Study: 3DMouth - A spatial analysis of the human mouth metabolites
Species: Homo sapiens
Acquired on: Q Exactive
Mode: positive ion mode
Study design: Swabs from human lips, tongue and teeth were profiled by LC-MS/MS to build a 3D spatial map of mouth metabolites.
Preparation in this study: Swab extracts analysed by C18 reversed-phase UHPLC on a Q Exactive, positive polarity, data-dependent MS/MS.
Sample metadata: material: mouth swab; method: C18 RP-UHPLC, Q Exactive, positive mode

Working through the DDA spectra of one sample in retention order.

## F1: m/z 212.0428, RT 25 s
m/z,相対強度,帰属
80.0500,304,
90.0554,999,C3H8NO2+ (loss of CH3N2O3P)
96.0450,135,
97.0298,145,
110.0728,137,
114.0664,997,C4H8N3O+ (loss of H3PO4)
116.0708,186,
122.9954,250,
123.9810,205,
144.9993,240,
188.9244,150,
193.9329,142,
195.0198,142,
212.0461,568,
Call: [M+H]+ of C4H10N3O5P. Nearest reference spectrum Phosphocreatine, CN(CC(=O)O)C(=N)NP(=O)(O)O; the fit is partial, so an isomer is as likely. Class: Carboxylic acids and derivatives.

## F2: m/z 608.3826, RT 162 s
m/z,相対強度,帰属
87.0454,120,
89.0601,999,C4H9O2+
90.0645,40,
131.0719,44,
133.0859,725,
134.0910,53,
177.1146,208,C11H15NO+•
221.1411,36,
287.1513,30,
591.3719,39,
Call: The ion is C26H58NO14+. Likely class: Organooxygen compounds.

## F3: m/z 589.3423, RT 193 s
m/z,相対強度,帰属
87.0446,83,C4H7O2+
89.0602,341,C4H9O2+
103.0757,999,C5H11O2+
104.0789,54,
117.0547,57,C5H9O3+
117.0914,43,C6H13O2+
133.0860,237,
147.1015,285,C7H15O3+
177.1143,39,
205.1068,76,C9H17O5+
Call: The ion is C26H53O14+. Likely class: Carboxylic acids and derivatives.

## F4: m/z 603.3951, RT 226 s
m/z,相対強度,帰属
87.0445,87,C4H7O2+
87.0809,229,C5H11O+
89.0602,770,C4H9O2+
90.0634,32,
103.0757,999,C5H11O2+
104.0790,51,
117.0911,119,C6H13O2+
131.1066,281,C7H15O2+
133.0859,181,
147.1014,258,C7H15O3+
175.1328,65,C9H19O3+
177.1119,43,C8H17O4+
Call: Tentative composition C28H59O13+. Likely class: Organooxygen compounds.

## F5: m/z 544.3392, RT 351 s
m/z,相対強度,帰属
86.0969,202,C5H12N+
104.1073,820,C5H14NO+
105.1105,49,
124.9998,91,C2H6O4P+
155.0701,47,
184.0731,999,C5H15NO4P+
185.0767,61,
526.3282,52,C28H49NO6P+ (loss of H2O)
544.3391,130,C28H51NO7P+ precursor
Call: Level 3: LPC 20:4 | C28H50NO7P | [M+H]+. The chain is known only by its carbons and double bonds.

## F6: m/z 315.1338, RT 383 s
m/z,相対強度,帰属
95.0858,35,
123.0805,999,C8H11O+ (loss of C9H8N2O3)
124.0838,105,
147.0551,41,C8H7N2O+ (loss of C9H12O3)
175.0500,173,C9H7N2O2+ (loss of C8H12O2)
193.0605,291,C9H9N2O3+ (loss of C8H10O)
194.0641,35,
Call: Tentative composition C17H19N2O4+.
